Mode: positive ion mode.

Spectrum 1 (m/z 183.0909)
(51.023,62) <C4H3+>,(52.027,37),(63.023,70) <C5H3+>,(65.037,46) <C5H5+>,(77.038,100) <C6H5+>,(87.022,37),(89.039,91) <C7H5+ (C5H6N2 lost)>,(112.030,36),(114.035,39),(115.051,62),(126.043,44),(127.051,41),(139.051,44),(152.051,34)
Annotation: C12H11N2+; most likely C12H10N2 as [M+H]+. No structure assigned. Confidence 0.95. Elutes at 106 s.
Structure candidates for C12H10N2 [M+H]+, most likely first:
- 5,10-dihydrophenazine, c1ccc2c(c1)Nc1ccccc1N2 0.07
- 9H-carbazol-3-amine, Nc1ccc2[nH]c3ccccc3c2c1 0.05
- none of these 0.88

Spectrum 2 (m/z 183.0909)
(51.023,65) <C4H3+>,(53.038,32) <C4H5+>,(63.021,68) <C5H3+>,(75.024,16),(77.038,100) <C6H5+>,(78.033,22) <C5H4N+>,(80.050,21) <C5H6N+>,(89.037,44) <C7H5+ (C5H6N2 lost)>,(90.032,17) <C6H4N+ (C6H7N lost)>,(101.038,17) <C8H5+ (C4H6N2 lost)>,(127.038,18),(139.052,29) <C11H7+ (CH4N2 lost)>,(140.046,20),(154.062,16)
Annotation: C12H11N2+; most likely C12H10N2 as [M+H]+. No structure assigned. Confidence 0.94. Elutes at 109 s.
Structure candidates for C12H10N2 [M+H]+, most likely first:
- 5,10-dihydrophenazine, c1ccc2c(c1)Nc1ccccc1N2 0.20
- 9H-carbazol-3-amine, Nc1ccc2[nH]c3ccccc3c2c1 0.05
- none of these 0.75

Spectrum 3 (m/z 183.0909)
(51.022,100) <C4H3+>,(53.038,42) <C4H5+>,(63.023,58) <C5H3+>,(65.039,40) <C5H5+>,(66.044,21),(77.038,100) <C6H5+>,(80.049,33) <C5H6N+>,(88.028,23),(89.036,60),(113.036,38),(116.048,18) <C8H6N+ (C4H5N lost)>,(127.051,29),(128.057,16),(139.049,24)
Annotation: C12H11N2+; most likely C12H10N2 as [M+H]+. No structure assigned. Confidence 0.95. Elutes at 109 s.

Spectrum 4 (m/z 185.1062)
(51.022,30) <C4H3+>,(52.031,16),(53.038,56) <C4H5+>,(63.023,29) <C5H3+>,(64.027,13),(65.037,67) <C5H5+>,(66.045,61),(80.049,100) <C5H6N+>,(87.023,18),(93.056,27),(107.062,15),(115.050,19),(139.055,15) <C11H7+ (CH6N2 lost)>,(140.052,16)
Annotation: C12H13N2+; most likely C12H12N2 as [M+H]+. No structure assigned. Confidence 0.98. Elutes at 112 s.

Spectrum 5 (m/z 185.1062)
(51.023,51) <C4H3+>,(53.039,83) <C4H5+>,(54.038,21),(63.022,42) <C5H3+>,(65.038,42) <C5H5+>,(66.047,56),(67.043,19),(80.048,100) <C5H6N+>,(89.036,50),(92.047,28),(113.039,27) <C9H5+ (C3H8N2 lost)>,(115.052,20),(139.051,46),(166.064,24)
Annotation: C12H13N2+; most likely C12H12N2 as [M+H]+. No structure assigned. Confidence 0.98. Elutes at 113 s.

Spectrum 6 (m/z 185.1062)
(50.014,17),(51.024,38) <C4H3+>,(52.017,14) <C3H2N+>,(53.037,35) <C4H5+>,(63.022,46) <C5H3+>,(64.032,17),(65.037,60) <C5H5+>,(66.045,39),(77.038,14) <C6H5+>,(80.049,100) <C5H6N+>,(81.052,23),(93.057,15),(113.036,24),(139.050,34)
Annotation: C12H13N2+; most likely C12H12N2 as [M+H]+. No structure assigned. Confidence 0.98. Elutes at 113 s.

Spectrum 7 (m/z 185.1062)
(51.022,35) <C4H3+>,(54.033,69) <C3H4N+>,(63.024,60) <C5H3+>,(65.037,63),(66.048,30),(76.033,19),(80.051,100) <C5H6N+>,(81.056,41),(89.036,19),(92.048,40) <C6H6N+ (C6H7N lost)>,(93.056,22),(107.055,35),(139.051,30),(140.045,31)
Annotation: C12H13N2+; most likely C12H12N2 as [M+H]+. No structure assigned. Confidence 0.95. Elutes at 114 s.

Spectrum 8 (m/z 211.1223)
(51.022,100) <C4H3+>,(55.034,20),(65.037,86) <C5H5+>,(77.037,79) <C6H5+>,(78.037,15),(91.054,58) <C7H7+>,(114.042,21),(115.052,23),(117.057,18),(118.065,17) <C8H8N+ (C6H7N lost)>,(139.053,46) <C11H7+ (C3H8N2 lost)>,(140.046,31),(166.060,34),(167.071,59)
Annotation: C14H15N2+; most likely C14H14N2 as [M+H]+. No structure assigned. Confidence 0.87. Elutes at 114 s.
Structure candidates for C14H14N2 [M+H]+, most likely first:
- N,N-diphenylaziridin-1-amine, c1ccc(N(c2ccccc2)N2CC2)cc1 0.07
- 2-ethenyl-1,1-diphenylhydrazine, C=CNN(c1ccccc1)c1ccccc1 0.05
- none of these 0.88

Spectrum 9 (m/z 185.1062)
(52.028,21),(53.038,68) <C4H5+>,(54.043,20),(63.022,37) <C5H3+>,(66.030,24),(66.046,39),(77.038,25) <C6H5+>,(80.049,100) <C5H6N+>,(81.053,22),(89.037,21) <C7H5+ (C5H8N2 lost)>,(92.046,19),(93.054,18),(139.055,27) <C11H7+ (CH6N2 lost)>,(140.048,19) <C10H6N+ (C2H7N lost)>
Annotation: C12H13N2+; most likely C12H12N2 as [M+H]+. No structure assigned. Confidence 0.96. Elutes at 114 s.

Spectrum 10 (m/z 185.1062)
(51.022,77) <C4H3+>,(52.029,30),(53.037,100) <C4H5+>,(54.033,34) <C3H4N+>,(54.041,25),(63.024,25) <C5H3+>,(65.038,72) <C5H5+>,(66.046,19),(76.031,25),(80.047,95),(89.038,20) <C7H5+ (C5H8N2 lost)>,(92.049,17) <C6H6N+ (C6H7N lost)>,(113.037,25) <C9H5+ (C3H8N2 lost)>,(139.052,41) <C11H7+ (CH6N2 lost)>
Annotation: C12H13N2+; most likely C12H12N2 as [M+H]+. No structure assigned. Confidence 0.96. Elutes at 115 s.

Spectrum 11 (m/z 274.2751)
(55.040,11),(55.055,28) <C4H7+>,(56.050,14) <C3H6N+>,(57.071,74) <C4H9+>,(58.064,42) <C3H8N+>,(68.049,32) <C4H6N+>,(70.064,100) <C4H8N+>,(71.064,22),(79.050,4),(81.036,13),(88.079,17),(91.055,6),(101.038,5)
Annotation: C16H35NO2, [M+H]+: Lauryldiethanolamine or an isomer (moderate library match). CCCCCCCCCCCCN(CCO)CCO The spectrum does not place double bonds or branches. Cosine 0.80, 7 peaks. Elutes at 117 s.

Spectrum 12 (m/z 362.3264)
(53.037,2),(55.043,7),(55.053,32) <C4H7+>,(56.050,5) <C3H6N+>,(57.069,74) <C4H9+>,(58.065,10) <C3H8N+>,(59.067,8),(68.049,8) <C4H6N+>,(70.064,100) <C4H8N+>,(81.067,4),(88.074,12) <C4H10NO+>,(112.111,6) <C7H14N+>,(122.076,5),(208.068,2)
Annotation: C20H44NO4+; most likely C20H43NO4 as [M+H]+. No structure assigned. Confidence 0.93. Elutes at 119 s.
Structure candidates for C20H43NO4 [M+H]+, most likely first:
- CCCCCCCCCCCCN(CCOCCO)CCOCCO 0.22
- CCCCCCCCCCCCOCCOCCN(CCO)CCO (in silico) 0.05
- none of these 0.73

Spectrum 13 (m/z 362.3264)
(53.038,5) <C4H5+>,(55.053,12) <C4H7+>,(57.034,5) <C3H5O+>,(57.070,34) <C4H9+>,(58.063,16) <C3H8N+>,(69.068,6) <C5H9+>,(70.065,100) <C4H8N+>,(71.067,8),(82.060,4),(83.073,4),(84.081,7) <C5H10N+>,(86.096,7) <C5H12N+>,(88.074,5) <C4H10NO+>,(102.091,4) <C5H12NO+>
Annotation: C20H44NO4+; most likely C20H43NO4 as [M+H]+. No structure assigned. Confidence 0.91. Elutes at 120 s.
Structure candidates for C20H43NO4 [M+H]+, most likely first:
- CCCCCCCCCCCCN(CCOCCO)CCOCCO 0.22
- CCCCCCCCCCCCOCCOCCN(CCO)CCO (in silico) 0.05
- none of these 0.73

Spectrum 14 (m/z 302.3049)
(53.038,17),(55.053,13) <C4H7+>,(56.048,20) <C3H6N+>,(57.069,27) <C4H9+>,(58.069,18),(62.059,21) <C2H8NO+>,(68.051,23),(70.064,100) <C4H8N+>,(88.074,40) <C4H10NO+>,(119.080,29),(130.063,12),(154.058,7),(205.075,6)
Annotation: C18H39NO2, [M+H]+: 2,2'-(Tetradecylimino)diethanol or an isomer (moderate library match). CCCCCCCCCCCCCCN(CCO)CCO Chain, branch and double-bond positions are not determined. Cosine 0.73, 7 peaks. Elutes at 135 s.

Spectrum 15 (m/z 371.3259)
(55.054,31) <C4H7+>,(57.033,6) <C3H5O+>,(57.070,100) <C4H9+>,(58.067,10),(67.053,14) <C5H7+>,(69.070,8) <C5H9+>,(71.087,9) <C5H11+>,(79.051,11),(81.070,4) <C6H9+>,(95.083,4),(169.076,7),(180.072,4),(339.180,6),(339.206,7)
Annotation: Composition C21H43N2O3+; not identified further. Confidence 0.99. Elutes at 142 s.

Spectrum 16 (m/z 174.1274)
(51.023,100) <C4H3+>,(63.022,19) <C5H3+>,(65.038,69) <C5H5+>,(66.046,14),(75.020,15),(77.039,88) <C6H5+ (C6H11N lost)>,(89.038,18) <C7H5+ (C5H11N lost)>,(90.045,19),(91.055,56) <C7H7+ (C5H9N lost)>,(102.046,36),(103.056,21) <C8H7+ (C4H9N lost)>,(115.053,47) <C9H7+ (C3H9N lost)>,(116.055,16),(128.047,21)
Annotation: Composition C12H16N+; not identified further. Confidence 1.00. Elutes at 152 s.

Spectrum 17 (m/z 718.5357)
(55.054,68) <C4H7+>,(57.070,100) <C4H9+>,(58.071,12),(67.053,62) <C5H7+>,(69.070,78) <C5H9+>,(71.085,82) <C5H11+>,(79.052,11) <C6H7+>,(81.069,69) <C6H9+>,(83.085,45) <C6H11+>,(85.099,33),(95.085,65) <C7H11+>,(97.100,18) <C7H13+>,(109.100,29) <C8H13+>,(121.101,13) <C9H13+>
Annotation: Composition C39H77NO8P+; not identified further. Confidence 0.99. Elutes at 168 s.

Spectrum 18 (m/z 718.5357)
(55.054,75) <C4H7+>,(57.070,100) <C4H9+>,(67.054,50) <C5H7+>,(69.070,65) <C5H9+>,(71.085,46) <C5H11+>,(81.070,77) <C6H9+>,(83.083,33),(84.091,10),(85.102,24) <C6H13+>,(93.068,16),(95.084,57) <C7H11+>,(96.087,9),(97.100,12) <C7H13+>,(308.291,11) <C20H38NO+>
Annotation: Lipid PE 34:1 (C39H76NO8P, [M+H]+); chains and positions are not fixed. Confidence 0.92. Elutes at 171 s.

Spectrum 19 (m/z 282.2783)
(53.038,20) <C4H5+>,(54.041,2),(55.017,31) <C3H3O+>,(55.054,100) <C4H7+>,(56.053,3),(57.067,7),(59.036,14),(60.079,19),(67.054,17) <C5H7+>,(69.068,26) <C5H9+>,(77.034,2),(83.089,12)
Annotation: Composition C18H36NO+; not identified further. Possibly formed in the source. Confidence 1.00. Elutes at 182 s.

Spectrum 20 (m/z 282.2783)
(51.020,6),(55.054,100) <C4H7+>,(57.068,13) <C4H9+>,(58.066,3),(67.053,11) <C5H7+>,(68.058,5),(69.069,7) <C5H9+>,(77.034,6),(103.058,5),(106.073,6)
Annotation: Composition C18H36NO+; not identified further. Class: Fatty Acyls. Possibly formed in the source. Confidence 1.00. Elutes at 183 s.

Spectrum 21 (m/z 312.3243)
(55.019,45) <C3H3O+>,(55.056,20),(56.058,26),(57.069,11) <C4H9+>,(60.079,26) <C3H10N+>,(71.084,10) <C5H11+>,(72.045,100) <C3H6NO+>,(82.063,12),(100.074,23) <C5H10NO+>,(131.063,6)
Annotation: Composition C20H42NO+; not identified further. Confidence 0.99. Elutes at 211 s.

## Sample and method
Source: Antarctic bacteria
Instrument: Agilent QTOF
Preparation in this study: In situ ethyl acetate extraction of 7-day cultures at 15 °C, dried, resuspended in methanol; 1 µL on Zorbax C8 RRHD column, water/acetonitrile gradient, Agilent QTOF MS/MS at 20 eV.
Sample: treatment: lipopolysaccharide (LPS); medium: IMA
Dataset: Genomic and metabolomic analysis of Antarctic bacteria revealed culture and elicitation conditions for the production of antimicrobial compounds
